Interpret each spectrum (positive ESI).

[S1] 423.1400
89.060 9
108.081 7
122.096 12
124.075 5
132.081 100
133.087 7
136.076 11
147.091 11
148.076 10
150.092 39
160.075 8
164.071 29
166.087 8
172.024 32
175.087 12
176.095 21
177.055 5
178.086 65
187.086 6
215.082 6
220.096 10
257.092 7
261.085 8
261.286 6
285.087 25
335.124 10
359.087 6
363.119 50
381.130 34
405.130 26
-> Formula only (level 4): C19H22N2O9, [M+H]+. Elutes at 2.7 min.
Peak assignments: 89.060: C4H9O2+; 108.081: C7H10N+; 122.096: C8H12N+; 124.075: C7H10NO+; 132.081: C9H10N+; 136.076: C8H10NO+; 147.091: C9H11N2+; 148.076: C9H10NO+; 150.092: C9H12NO+; 160.075: C10H10NO+; 164.071: C9H10NO2+; 166.087: C9H12NO2+; 172.024: C6H6NO5+; 175.087: C10H11N2O+; 176.095: C10H12N2O+•; 177.055: C10H9O3+; 178.086: C10H12NO2+; 187.086: C11H11N2O+; 215.082: C12H11N2O2+; 220.096: C12H14NO3+; 257.092: C14H13N2O3+; 285.087: C15H13N2O4+; 335.124: C16H19N2O6+ loss of C3H4O3; 359.087: C17H15N2O7+ loss of C2H8O2; 363.119: C17H19N2O7+ loss of C2H4O2; 381.130: C17H21N2O8+ loss of C2H2O; 405.130: C19H21N2O8+ loss of H2O

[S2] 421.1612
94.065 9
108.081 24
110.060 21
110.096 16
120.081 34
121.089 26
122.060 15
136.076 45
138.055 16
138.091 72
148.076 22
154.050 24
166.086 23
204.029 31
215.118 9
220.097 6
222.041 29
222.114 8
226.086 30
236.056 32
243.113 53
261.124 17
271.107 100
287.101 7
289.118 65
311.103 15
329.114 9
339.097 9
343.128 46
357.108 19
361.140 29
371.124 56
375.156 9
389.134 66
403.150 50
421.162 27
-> Likely formula C20H24N2O8 ([M+H]+, ion C20H25N2O8+). Elutes at 2.7 min.
Peak assignments: 94.065: C6H8N+; 108.081: C7H10N+; 110.060: C6H8NO+; 110.096: C7H12N+; 120.081: C8H10N+; 121.089: C8H11N+•; 122.060: C7H8NO+; 136.076: C8H10NO+; 138.055: C7H8NO2+; 138.091: C8H12NO+; 148.076: C9H10NO+; 154.050: C7H8NO3+; 166.086: C9H12NO2+; 204.029: C10H6NO4+; 215.118: C13H15N2O+; 220.097: C12H14NO3+; 226.086: C14H12NO2+; 236.056: C11H10NO5+; 243.113: C14H15N2O2+; 261.124: C14H17N2O3+; 271.107: C15H15N2O3+; 289.118: C15H17N2O4+; 311.103: C17H15N2O4+; 329.114: C17H17N2O5+ loss of C3H8O3; 339.097: C18H15N2O5+ loss of C2H10O3; 343.128: C18H19N2O5+ loss of C2H6O3; 357.108: C18H17N2O6+ loss of C2H8O2; 361.140: C18H21N2O6+ loss of C2H4O2; 371.124: C19H19N2O6+ loss of CH6O2; 375.156: C19H23N2O6+ loss of CH2O2; 389.134: C19H21N2O7+ loss of CH4O; 403.150: C20H23N2O7+ loss of H2O; 421.162: C20H25N2O8+ precursor

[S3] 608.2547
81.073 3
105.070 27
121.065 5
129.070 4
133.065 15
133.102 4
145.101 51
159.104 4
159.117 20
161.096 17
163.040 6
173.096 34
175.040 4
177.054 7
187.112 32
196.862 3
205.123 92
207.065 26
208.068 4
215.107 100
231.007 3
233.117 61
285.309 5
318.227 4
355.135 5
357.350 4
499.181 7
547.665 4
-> Ion formula probably C26H42NO15+. Elutes at 3.1 min.
Peak assignments: 105.070: C8H9+; 121.065: C8H9O+; 133.065: C9H9O+; 145.101: C11H13+; 159.117: C12H15+; 161.096: C11H13O+; 163.040: C9H7O3+; 173.096: C12H13O+; 175.040: C10H7O3+; 177.054: C10H9O3+; 187.112: C13H15O+; 205.123: C13H17O2+; 207.065: C11H11O4+; 215.107: C14H15O2+; 233.117: C14H17O3+; 318.227: C16H32NO5+; 499.181: C23H31O12+

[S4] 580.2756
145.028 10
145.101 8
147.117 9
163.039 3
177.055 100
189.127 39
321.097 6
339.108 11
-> Likely formula C29H38O11 ([M+NH4]+, ion C29H42NO11+). Class: Prenol lipids. Elutes at 3.2 min.
Peak assignments: 145.028: C9H5O2+; 145.101: C11H13+; 147.117: C11H15+; 177.055: C10H9O3+; 189.127: C13H17O+; 321.097: C16H17O7+; 339.108: C16H19O8+

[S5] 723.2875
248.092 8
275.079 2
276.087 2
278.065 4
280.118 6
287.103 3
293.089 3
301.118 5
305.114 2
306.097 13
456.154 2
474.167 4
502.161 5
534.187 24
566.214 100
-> Unknown. Elutes at 3.3 min.

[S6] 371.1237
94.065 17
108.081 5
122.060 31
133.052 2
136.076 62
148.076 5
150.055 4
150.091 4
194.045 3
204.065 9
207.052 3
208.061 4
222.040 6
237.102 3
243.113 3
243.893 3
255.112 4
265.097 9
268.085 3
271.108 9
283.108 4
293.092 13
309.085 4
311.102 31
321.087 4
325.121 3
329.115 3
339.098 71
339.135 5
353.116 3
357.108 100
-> Ion formula probably C19H19N2O6+. Elutes at 3.4 min.
Peak assignments: 94.065: C6H8N+; 108.081: C7H10N+; 122.060: C7H8NO+; 136.076: C8H10NO+; 148.076: C9H10NO+; 150.091: C9H12NO+; 204.065: C11H10NO3+; 222.040: C10H8NO5+; 265.097: C16H13N2O2+; 271.108: C15H15N2O3+; 293.092: C17H13N2O3+ loss of C2H6O3; 311.102: C17H15N2O4+ loss of C2H4O2; 339.098: C18H15N2O5+ loss of CH4O; 357.108: C18H17N2O6+ loss of CH2

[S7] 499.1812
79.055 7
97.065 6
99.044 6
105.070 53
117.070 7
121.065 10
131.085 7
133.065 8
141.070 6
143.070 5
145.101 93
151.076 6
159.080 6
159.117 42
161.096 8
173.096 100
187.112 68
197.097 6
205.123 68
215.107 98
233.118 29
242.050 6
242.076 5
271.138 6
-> Ion formula probably C23H31O12+. Elutes at 3.5 min.
Peak assignments: 79.055: C6H7+; 97.065: C6H9O+; 99.044: C5H7O2+; 105.070: C8H9+; 117.070: C9H9+; 121.065: C8H9O+; 131.085: C10H11+; 133.065: C9H9O+; 141.070: C11H9+; 143.070: C7H11O3+; 145.101: C11H13+; 151.076: C9H11O2+; 159.080: C11H11O+; 159.117: C12H15+; 161.096: C11H13O+; 173.096: C12H13O+; 187.112: C13H15O+; 197.097: C14H13O+; 205.123: C13H17O2+; 215.107: C14H15O2+; 233.118: C14H17O3+; 271.138: C10H23O8+

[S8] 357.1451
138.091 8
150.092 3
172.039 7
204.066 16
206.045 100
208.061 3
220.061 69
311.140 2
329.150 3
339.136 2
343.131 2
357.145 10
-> Ion formula C19H21N2O5+; adduct and structure open. Elutes at 3.6 min.
Peak assignments: 138.091: C8H12NO+; 172.039: C10H6NO2+; 204.066: C11H10NO3+; 206.045: C10H8NO4+; 220.061: C11H10NO4+; 357.145: C19H21N2O5+ precursor

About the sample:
Source: Cucumis melo (melon)
Acquired on: Q Exactive
Time: 5 days
Material: leaves
Treatment: Pseudomonas chlororaphis 1606 alone
Data set: bacterized leaves
